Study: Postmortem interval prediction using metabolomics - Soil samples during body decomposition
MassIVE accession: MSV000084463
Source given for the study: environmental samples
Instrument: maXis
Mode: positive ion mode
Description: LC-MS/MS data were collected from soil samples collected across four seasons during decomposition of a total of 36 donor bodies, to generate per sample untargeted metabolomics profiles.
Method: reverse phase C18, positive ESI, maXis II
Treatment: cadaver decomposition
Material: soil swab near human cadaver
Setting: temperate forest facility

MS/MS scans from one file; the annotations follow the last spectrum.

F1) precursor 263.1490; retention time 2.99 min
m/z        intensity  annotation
245.1359   100.0      C12H21O5+
227.1279   82.6       C12H19O4+
189.1113   40.1       C9H17O4+
228.1346   14.8
246.1399   9.1
171.0981   8.4
125.0872   7.5
97.1020    5.6        C7H13+
172.1094   3.7
229.1423   3.5
F2) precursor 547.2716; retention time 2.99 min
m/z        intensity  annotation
285.1275   100.0
337.1030   85.7
338.1080   17.3
286.1388   11.4
233.0870   8.7
545.2702   5.3
338.0624   4.9
319.1086   4.8
285.0632   4.4        C12H13O8+
301.0892   4.1        C11H18NaO8+
F3) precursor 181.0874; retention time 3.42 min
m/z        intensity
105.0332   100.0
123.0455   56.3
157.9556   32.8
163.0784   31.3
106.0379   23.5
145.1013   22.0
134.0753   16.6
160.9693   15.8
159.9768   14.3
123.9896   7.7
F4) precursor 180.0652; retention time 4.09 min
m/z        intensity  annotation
105.0345   100.0      C7H5O+
173.0373   21.0
151.0326   14.3
137.0567   11.7
106.0409   10.3
123.1141   10.0
130.9998   8.9
148.0431   8.6
171.0373   7.1
89.0634    6.2
F5) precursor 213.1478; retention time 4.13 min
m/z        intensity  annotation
195.1382   100.0      C12H19O2+
213.1469   39.3       C12H21O3+ precursor
149.1317   31.5       C11H17+
93.0700    15.2       C7H9+
159.1176   14.2       C12H15+
177.1274   9.9        C12H17O+
133.1010   9.6        C10H13+
107.0870   9.4        C8H11+
135.1175   9.2        C10H15+
95.0854    7.9        C7H11+
F6) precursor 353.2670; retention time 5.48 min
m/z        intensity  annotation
261.2219   100.0      C18H29O+
353.2684   63.9       C21H37O4+ precursor
243.2091   26.5       C18H27+
262.2239   15.3
335.2591   9.6        C21H35O3+
149.1349   9.0
95.0851    8.0        C7H11+
335.2245   7.8
109.0978   7.4
233.2287   7.1        C17H29+
F7) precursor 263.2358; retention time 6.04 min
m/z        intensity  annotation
263.2362   100.0      C18H31O+ precursor
245.2237   26.6       C18H29+
175.1482   10.6       C13H19+
109.0998   10.0       C8H13+
121.1015   7.7        C9H13+
161.1311   7.7        C12H17+
179.1740   7.5
133.1079   7.1
95.0879    6.8
149.1388   5.8
F8) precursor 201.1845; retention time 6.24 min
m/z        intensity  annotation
201.1846   100.0      C12H25O2+ precursor
103.0765   4.8        C5H11O2+
95.0858    3.9        C7H11+
89.0606    3.6
101.0604   2.2        C5H9O2+
117.0908   2.0        C6H13O2+
121.1046   1.7
183.1750   1.7        C12H23O+
85.1018    1.5        C6H13+
89.0382    1.4
F9) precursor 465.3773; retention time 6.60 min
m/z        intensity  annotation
465.3758   100.0      C25H53O7+ precursor
283.1753   80.1       C12H27O7+
133.0870   43.9
177.1116   31.5
271.2605   13.5       C17H35O2+
89.0606    12.4
315.2884   9.4        C19H39O3+
284.1804   8.5
221.1391   8.2
451.3681   7.9        C24H51O7+
F10) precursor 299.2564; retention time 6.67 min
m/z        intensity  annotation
299.2551   100.0      C18H35O3+ precursor
281.2487   46.4       C18H33O2+
263.2361   38.0       C18H31O+
245.2285   21.0       C18H29+
95.0847    19.9       C7H11+
141.1293   14.7
155.1430   12.3       C10H19O+
297.2359   10.2
139.1483   9.3        C10H19+
109.1013   9.3        C8H13+
F11) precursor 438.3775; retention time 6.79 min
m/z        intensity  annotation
421.3532   100.0      C23H49O6+
422.3546   24.6
239.1527   24.3
438.3766   15.5       C23H52NO6+ precursor
133.0880   5.9
423.3556   5.8
240.1509   5.7
377.3272   5.4        C21H45O5+
271.2632   4.2
113.1301   3.7
F12) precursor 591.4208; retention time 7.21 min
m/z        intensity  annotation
411.3610   100.0      C29H47O+
412.3657   25.9
589.4300   24.6
591.4213   13.2       C35H59O7+ precursor
429.3801   8.6
413.3733   8.5        C29H49O+
393.3496   5.2        C29H45+
233.0807   3.9
588.4401   3.3

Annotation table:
F1 (263.1490): Likely formula C12H22O6 ([M+H]+, ion C12H23O6+). Class: Hydroxy acids and derivatives.
F2 (547.2716): Likely formula C12H22O6 ([2M+Na]+, ion C24H44NaO12+). Class: Hydroxy acids and derivatives. Another ion of the same compound would help confirm this.
F3 (181.0874): No confident match or formula.
F4 (180.0652): Ion formula C9H10NO3+; adduct and structure open.
F5 (213.1478): Likely formula C12H20O3 ([M+H]+, ion C12H21O3+).
Chance of each structure: Dodecanedioic acid, O=C(O)CCCCCCCCCCC(=O)O as [M+H-H2O]+ (0.17) | oxacyclotridecane-2,9-dione, O=C1CCCCCCC(=O)OCCCC1 as [M+H]+ (0.05) | none of these (0.78)
F6 (353.2670): Likely formula C21H36O4 ([M+H]+, ion C21H37O4+). Class: Fatty Acyls.
F7 (263.2358): Ion formula C18H31O+; adduct and structure open.
F8 (201.1845): Ion formula C12H25O2+; adduct and structure open.
Chance of each structure for C12H24O2 [M+H]+: Methyl undecanoate, CCCCCCCCCCC(=O)OC (0.08) | Ethyl decanoate, CCCCCCCCCC(=O)OCC (0.05) | none of these (0.87)
F9 (465.3773): Likely formula C25H52O7 ([M+H]+, ion C25H53O7+).
Chance of each structure for C25H52O7 [M+H]+: CCCCCCCCCCCCCOCCOCCOCCOCCOCCOCCO (0.34) | CC(C)CCCCCCCCCCOCCOCCOCCOCCOCCOCCO (0.13) | none of these (0.53)
F10 (299.2564): Ion formula C18H35O3+; adduct and structure open.
F11 (438.3775): Likely formula C23H48O6 ([M+NH4]+, ion C23H52NO6+). Class: Organooxygen compounds.
Chance of each structure for C23H48O6 [M+NH4]+: 2-[2-[2-[2-(2-tridecoxyethoxy)ethoxy]ethoxy]ethoxy]ethanol, CCCCCCCCCCCCCOCCOCCOCCOCCOCCO (0.37) | CCCCCCCCCCC(C)COCCOCCOCCOCCOCCO (in silico) (0.03) | none of these (0.60)
F12 (591.4208): Likely formula C35H58O7 ([M+H]+, ion C35H59O7+).
Chance of each structure for C35H58O7 [M+H]+: CCC(CCC(C)C1CCC2C3C(=O)C=C4CC(OC5OC(CO)C(O)C(O)C5O)CCC4(C)C3CCC12C)C(C)C (0.47) | none of these (0.53)
